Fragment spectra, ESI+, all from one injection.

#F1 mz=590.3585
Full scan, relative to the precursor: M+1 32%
strong (>30%): 104.0708 [C4H10NO2+]
medium (5-30%): 86.0604 [C4H8NO+] 375.1711 [C21H28O4P+] 319.1086 [C17H20O4P+]
weak (<5%): 263.0460
Ion C33H53NO6P+; neutral C33H52NO6P, RDBE 9; structure open. RT = 1.4 min CE 35.

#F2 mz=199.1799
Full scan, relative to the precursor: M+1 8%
strong (>30%): 74.0969 [C4H12N+] 199.1801 [C11H23N2O+ (precursor)] 100.0759 [C5H10NO+]
medium (5-30%): 83.0860 [C6H11+] 72.0449 [C3H6NO+]
weak (<5%): 117.1022
Ion C11H23N2O+, likely [M+H]+ of C11H22N2O; structure open. Class: Organic carbonic acids and derivatives. RT = 1.7 min CE 35.
Possible structures for C11H22N2O [M+H]+ (probability): 3-cyclohexyl-1,1-diethylurea, CCN(CC)C(=O)NC1CCCCC1, p=0.20; none of these, p=0.80

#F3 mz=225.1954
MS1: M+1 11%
strong (>30%): 225.1956 [C13H25N2O+ (precursor)] 100.1123 [C6H14N+ from *NC1CCCCC1]
medium (5-30%): 143.1176 [C7H15N2O+ from *NC(=O)NC1CCCCC1] 83.0859 [C6H11+ from *C1CCCCC1]
weak (<5%): 61.0402
Best structure, with high confidence: Dicyclohexylurea, O=C(NC1CCCCC1)NC1CCCCC1 (C13H24N2O, [M+H]+). Class: Organic carbonic acids and derivatives. RT = 1.7 min CE 35.
Possible structures for C13H24N2O [M+H]+ (probability): Dicyclohexylurea, O=C(NC1CCCCC1)NC1CCCCC1, p=0.97; none of these, p=0.03

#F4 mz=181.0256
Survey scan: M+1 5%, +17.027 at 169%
strong (>30%): 181.0257 [C5H10O5P+ (precursor)]
medium (5-30%): 83.0496 [C5H7O+]
weak (<5%): 98.9844 [H4O4P+] 151.0152 [C4H8O4P+] 123.0804 71.0497 [C4H7O+] 97.0052 [CH6O3P+] 121.1010 110.9841 [CH4O4P+] 55.0549 [C4H7+]
Composition C5H10O5P+; not identified further. RT = 2.3 min CE 35.
Possible structures for C5H9O5P [M+H]+ (probability): O=P12OCC(CO)(CO1)CO2, p=0.31; O=P1(O)OCC2(COC2)CO1 (in silico), p=0.06; none of these, p=0.63

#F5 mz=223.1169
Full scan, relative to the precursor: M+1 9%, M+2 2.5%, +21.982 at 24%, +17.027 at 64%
strong (>30%): 131.0701 [C6H11O3+] 75.0445 [C3H7O2+] 57.0341 [C3H5O+]
medium (5-30%): 93.0549 [C3H9O3+] 87.0445 [C4H7O2+] 149.0228 101.0600 [C5H9O2+] 149.0812 [C6H13O4+]
weak (<5%): 120.0813 113.0600 93.0494 83.0499 85.0653 177.0552
Ion C9H19O6+, likely [M+H]+ of C9H18O6; structure open. RT = 2.8 min CE 35.
Possible structures for C9H18O6 [M+H]+ (probability): OCC(O)COCC1COC(CO)CO1, p=0.16; OCC(O)COCC(O)COCC1CO1 (in silico), p=0.07; 3-[3-hydroxy-2-(oxiran-2-ylmethoxy)propoxy]propane-1,2-diol, OCC(O)COCC(CO)OCC1CO1, p=0.07; OCC(O)COCC1COCC(CO)O1, p=0.04; none of these, p=0.66

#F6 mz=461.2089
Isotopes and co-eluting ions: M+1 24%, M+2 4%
strong (>30%): 242.0995 [C9H17NNaO5+]
medium (5-30%): 224.0888 [C9H15NNaO4+]
weak (<5%): 153.0519 112.0371
Composition C18H34N2NaO10+; not identified further. RT = 3.4 min CE 35.

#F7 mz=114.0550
strong (>30%): 70.0657 [C4H8N+]
medium (5-30%): 88.0761 64.0378 92.0430 98.0124
Composition C5H8NO2+; not identified further. RT = 3.6 min CE 35.
Possible structures for C5H7NO2 [M+H]+ (probability): 3,4-Dihydro-2H-pyrrole-5-carboxylic acid, O=C(O)C1=NCCC1, p=0.11; none of these, p=0.89

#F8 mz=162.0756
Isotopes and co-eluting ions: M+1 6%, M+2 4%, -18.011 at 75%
strong (>30%): 120.0655 [C4H10NO3+] 102.0551 [C4H8NO2+] 74.0605 [C3H8NO+] 84.0447 [C4H6NO+] 144.0652 [C6H10NO3+]
medium (5-30%): 116.0706 [C5H10NO2+] 90.0554 [C3H8NO2+] 56.0502 [C3H6N+] 162.0764 [C6H12NO4+ (precursor)] 98.0605 [C5H8NO+]
Ion C6H12NO4+, likely [M+H]+ of C6H11NO4; structure open. Class: Carboxylic acids and derivatives. RT = 3.9 min CE 35.
Possible structures for C6H11NO4 [M+H]+ (probability): N-acetyl-threonine, CC(=O)NC(C(=O)O)C(C)O, p=0.35; none of these, p=0.65

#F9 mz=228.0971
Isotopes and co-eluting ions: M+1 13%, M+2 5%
strong (>30%): 110.0714 [C5H8N3+] 112.0506 [C4H6N3O+] 156.0764 [C6H10N3O2+] 182.0921 [C8H12N3O2+]
medium (5-30%): 228.0978 [C9H14N3O4+ (precursor)] 210.1127
weak (<5%): 95.0609 182.1185 111.0556 210.0881 109.1016 95.0860
Ion C9H14N3O4+, likely [M+H]+ of C9H13N3O4; structure open. Class: Pyrimidine nucleosides. RT = 4.3 min CE 35.
Possible structures for C9H13N3O4 [M+H]+ (probability): Deoxycytidine, N=c1ccn(C2CC(O)C(CO)O2)c(O)n1, p=0.38; Nc1ccn(C2COC(CO)CO2)c(=O)n1, p=0.04; none of these, p=0.58

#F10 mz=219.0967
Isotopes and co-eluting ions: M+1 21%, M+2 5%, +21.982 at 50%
strong (>30%): 130.0497 [C5H8NO3+] 84.0448 [C4H6NO+]
medium (5-30%): 184.0602 [C8H10NO4+] 90.0553 [C3H8NO2+]
weak (<5%): 147.0761 129.0657
Ion C8H15N2O5+, likely [M+H]+ of C8H14N2O5; structure open. Class: Carboxylic acids and derivatives. RT = 4.7 min CE 35.
Possible structures for C8H14N2O5 [M+H]+ (probability): N-lactoylglutamine, CC(O)C(=O)NC(CCC(N)=O)C(=O)O, p=0.49; none of these, p=0.51

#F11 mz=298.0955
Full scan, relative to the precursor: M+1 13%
strong (>30%): 136.0616 [C5H6N5+]
medium (5-30%): 104.0711 [C4H10NO2+] 275.1461 61.0113 [C2H5S+] 145.0316 [C6H9O2S+]
Composition C11H16N5O3S+; not identified further. RT = 5.5 min CE 35.

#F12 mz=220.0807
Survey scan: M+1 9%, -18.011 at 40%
strong (>30%): 138.0545 [C7H8NO2+] 144.0658 [C6H10NO3+] 156.0558 154.0495 [C7H8NO3+] 126.0549 [C6H8NO2+] 168.1675
medium (5-30%): 99.9044
Composition C8H14NO6+; not identified further. RT = 6.5 min CE 35.

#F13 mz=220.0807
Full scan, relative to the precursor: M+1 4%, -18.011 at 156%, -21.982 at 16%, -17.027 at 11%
strong (>30%): 138.0547 [C7H8NO2+]
medium (5-30%): 144.0656 [C6H10NO3+] 126.0551 [C6H8NO2+] 168.0662 186.0759 164.0289 65.0709
Composition C8H14NO6+; not identified further. Class: Organooxygen compounds. RT = 6.8 min CE 35.
Possible structures for C8H15NO7 [M+H-H2O]+ (probability): CC(=O)NC1C(OO)OC(CO)C(O)C1O, p=0.11; CC(=O)NC1C(O)OC(CO)C(O)C1OO (in silico), p=0.03; none of these, p=0.86

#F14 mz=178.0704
strong (>30%): 107.0706 [C4H11O3+] 83.9902 87.8681 89.0593 [C4H9O2+]
Composition C6H12NO5+; not identified further. RT = 6.9 min CE 35.

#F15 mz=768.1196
strong (>30%): 261.1265 136.0616 132.0479 [C5H10NOS+]
medium (5-30%): 159.0590 [C6H11N2OS+] 88.0220 [C3H6NS+] 243.1166 184.0963 184.0735 535.7328 630.8200 142.0865 [C7H12NO2+] 104.9840 115.9842 119.8843
Tentative: Coenzyme a (C21H36N7O16P3S, [M+H]+), CC(C)(COP(=O)(O)OP(=O)(O)OCC1OC(n2cnc3c(N)ncnc32)C(O)C1OP(=O)(O)O)C(O)C(=O)NCCC(=O)NCCS, or a close isomer. Compound class: Nucleosides, nucleotides, and analogues > Purine nucleotides. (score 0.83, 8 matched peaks). RT = 7.7 min CE 40.

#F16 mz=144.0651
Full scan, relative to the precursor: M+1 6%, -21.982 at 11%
strong (>30%): 98.0603 [C5H8NO+] 144.0653 [C6H10NO3+ (precursor)]
weak (<5%): 70.0657
Composition C6H10NO3+; not identified further. RT = 8.1 min CE 35.
Possible structures (probability): Aminoadipate, NC(CCCC(=O)O)C(=O)O as [M+H-H2O]+, p=0.30; O=C1CCCC(C(=O)O)N1 as [M+H]+, p=0.03; hydroxyallysine, NC(CCC(O)C=O)C(=O)O as [M+H-H2O]+, p=0.03; none of these, p=0.64

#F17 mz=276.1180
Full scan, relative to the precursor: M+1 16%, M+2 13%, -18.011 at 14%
strong (>30%): 130.0497 [C5H8NO3+]
medium (5-30%): 84.0448 [C4H6NO+] 147.0761 [C5H11N2O3+] 101.0711 [C4H9N2O+] 168.0652 [C8H10NO3+]
weak (<5%): 196.0600 [C9H10NO4+] 241.0816 [C10H13N2O5+] 102.0551 [C4H8NO2+] 242.0655 234.1842 213.0863
Composition C10H18N3O6+; not identified further. Class: Carboxylic acids and derivatives. RT = 8.3 min CE 35.

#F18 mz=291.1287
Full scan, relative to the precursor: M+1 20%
strong (>30%): 116.0706 [C5H10NO2+ from *CCCC(N)C(=O)O] 70.0656 [C4H8N+] 176.0662 [C5H10N3O4+ from *NC(=N)NC(CC(=O)O)C(=O)O] 159.0759 [C6H11N2O3+] 291.1292 [C10H19N4O6+ (precursor)]
medium (5-30%): 246.1081 [C9H16N3O5+] 158.0919 158.0558 [C5H8N3O3+] 115.0865 [C5H11N2O+] 88.0396 [C3H6NO2+] 133.0967 [C5H13N2O2+ from *NCCCC(N)C(=O)O] 228.0979 [C9H14N3O4+] 134.0446 [C4H8NO4+ from *NC(CC(=O)O)C(=O)O] 131.0451 [C4H7N2O3+]
Neutral formula C10H18N4O6 ([M+H]+); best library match Argininosuccinic acid, SMILES N=C(NCCCC(N)C(=O)O)NC(CC(=O)O)C(=O)O. Class: Carboxylic acids and derivatives. RT = 9.4 min CE 35.

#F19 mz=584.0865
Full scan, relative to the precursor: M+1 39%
strong (>30%): 97.0286 [C5H5O2+]
weak (<5%): 227.0661 176.9946
Composition C15H28N3O17P2+; not identified further. Class: Pyrimidine nucleotides. RT = 9.4 min CE 35.
Possible structures for C15H24N2O17P2 [M+NH4]+ (probability): O=CC(O)C(O)C(O)C(CO)OP(=O)(OCC1OC(n2ccc(=O)[nH]c2=O)C(O)C1O)OP(=O)(O)O, p=0.10; Uridine diphosphate glucose, O=c1nc(O)ccn1C1OC(COP(=O)(O)OP(=O)(O)OC2OC(CO)C(O)C(O)C2O)C(O)C1O, p=0.08; O=c1ccn(C2OC(COP(=O)(O)OP(=O)(O)OC3OC(C(O)CO)C(O)C3O)C(O)C2O)c(=O)[nH]1, p=0.08; O=c1ccn(C2OC(COP(=O)(OC3OC(CO)C(O)C(O)C3O)OP(=O)(O)O)C(O)C2O)c(=O)[nH]1, p=0.05; O=c1ccn(C2OC(COP(=O)(O)OP(=O)(O)OCC3(O)OC(CO)C(O)C3O)C(O)C2O)c(=O)[nH]1, p=0.04; none of these, p=0.65

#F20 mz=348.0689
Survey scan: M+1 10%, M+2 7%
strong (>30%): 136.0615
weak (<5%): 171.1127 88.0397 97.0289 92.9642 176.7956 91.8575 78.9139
Best structure, with high confidence: adenosine 5'-monophosphate, Nc1ncnc2c1ncn2C1OC(COP(=O)(O)O)C(O)C1O (C10H14N5O7P, [M+H]+). Class: Purine nucleotides. RT = 9.7 min CE 35.
Possible structures for C10H14N5O7P [M+H]+ (probability): adenosine 5'-monophosphate, Nc1ncnc2c1ncn2C1OC(COP(=O)(O)O)C(O)C1O, p=0.96; none of these, p=0.04

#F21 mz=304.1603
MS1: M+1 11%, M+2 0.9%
strong (>30%): 175.1186 [C6H15N4O2+]
medium (5-30%): 158.0921 [C6H12N3O2+] 183.1124 [C9H15N2O2+] 116.0706 [C5H10NO2+] 114.1026 [C5H12N3+] 304.1602 [C11H22N5O5+ (precursor)] 70.0656 [C4H8N+] 111.1168 [C8H15+] 268.1399 [C11H18N5O3+] 60.0563 225.0863 [C10H13N2O4+] 130.0970 [C5H12N3O+] 286.1493 [C11H20N5O4+] 112.0868 [C5H10N3+]
Ion C11H22N5O5+, likely [M+H]+ of C11H21N5O5; structure open. Class: Carboxylic acids and derivatives. RT = 9.8 min CE 35.
Possible structures for C11H21N5O5 [M+H]+ (probability): gamma-Glutamylarginine, N=C(N)NCCCC(NC(=O)CCC(N)C(=O)O)C(=O)O, p=0.45; none of these, p=0.55

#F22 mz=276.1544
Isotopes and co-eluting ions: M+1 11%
strong (>30%): 130.0860 [C6H12NO2+] 84.0811 [C5H10N+] 147.1124 [C6H15N2O2+]
medium (5-30%): 129.1021 [C6H13N2O+] 130.0493 [C5H8NO3+] 234.1842 84.0448 [C4H6NO+] 195.1127 [C10H15N2O2+]
weak (<5%): 213.1234 [C10H17N2O3+] 240.1332 233.1905 241.1194 258.1464 [C11H20N3O4+]
C11H21N3O5, [M+H]+: NC(CCCCNC(=O)CCC(N)C(=O)O)C(=O)O or an isomer (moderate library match). Compound class: Carboxylic acids and derivatives. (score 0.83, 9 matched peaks). RT = 9.9 min CE 35.

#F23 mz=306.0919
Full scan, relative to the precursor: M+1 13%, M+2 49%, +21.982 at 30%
strong (>30%): 148.0600 [C5H10NO4+] 88.0396 [C3H6NO2+] 131.0450 [C4H7N2O3+] 130.0497 [C5H8NO3+] 185.0551 [C7H9N2O4+] 84.0447 [C4H6NO+] 102.0550 [C4H8NO2+]
medium (5-30%): 197.0554 [C8H9N2O4+] 203.0659 [C7H11N2O5+] 159.0397 [C5H7N2O4+] 228.0493 [C9H10NO6+] 164.0339 [C8H6NO3+] 76.0400 [C2H6NO2+] 136.0394 [C7H6NO2+]
Ion C10H16N3O8+, likely [M+H]+ of C10H15N3O8; structure open. Class: Carboxylic acids and derivatives. RT = 11.2 min CE 35.
Possible structures for C10H15N3O8 [M+H]+ (probability): NC(=O)NC(CC(=O)O)C(=O)NC(CCC(=O)O)C(=O)O (in silico), p=0.23; none of these, p=0.77

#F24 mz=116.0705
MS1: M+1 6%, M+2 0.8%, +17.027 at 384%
strong (>30%): 70.0656 [C4H8N+] 116.0706 [C5H10NO2+ (precursor)]
weak (<5%): 71.0690
Composition C5H10NO2+; not identified further. Class: Carboxylic acids and derivatives. Possibly formed in the source. RT = 11.5 min CE 35.

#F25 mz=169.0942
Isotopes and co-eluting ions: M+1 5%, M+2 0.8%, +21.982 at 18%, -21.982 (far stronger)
strong (>30%): 169.0943 [C6H14N2NaO2+ (precursor)]
medium (5-30%): 152.0677 [C6H11NNaO2+] 107.0856 151.0854 [C6H12N2NaO+]
weak (<5%): 75.0386
Composition C6H14N2NaO2+; not identified further. RT = 12.3 min CE 35.

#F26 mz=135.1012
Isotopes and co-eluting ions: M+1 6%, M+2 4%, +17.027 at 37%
strong (>30%): 73.0653 [C4H9O+] 88.0583
medium (5-30%): 89.0600 59.0498 [C3H7O+] 76.0370 61.0199
Ion C6H15O3+, likely [M+H]+ of C6H14O3; structure open. Class: Organooxygen compounds. RT = 19.3 min CE 35.
Possible structures for C6H14O3 [M+H]+ (probability): 2-(2-Ethoxyethoxy)ethanol, CCOCCOCCO, p=0.50; none of these, p=0.50

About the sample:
Organism: Mus musculus
Mass spectrometer: Thermo Q Exactive Orbitrap
Study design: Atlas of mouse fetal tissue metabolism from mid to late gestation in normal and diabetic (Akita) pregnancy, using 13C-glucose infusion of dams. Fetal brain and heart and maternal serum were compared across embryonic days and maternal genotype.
Sample metadata: health: normal pregnancy (euglycemic); material: fetal brain; treatment: 13C-glucose infusion of dam for 3 hours; time: embryonic day 10; genotype: wild type dam
Title: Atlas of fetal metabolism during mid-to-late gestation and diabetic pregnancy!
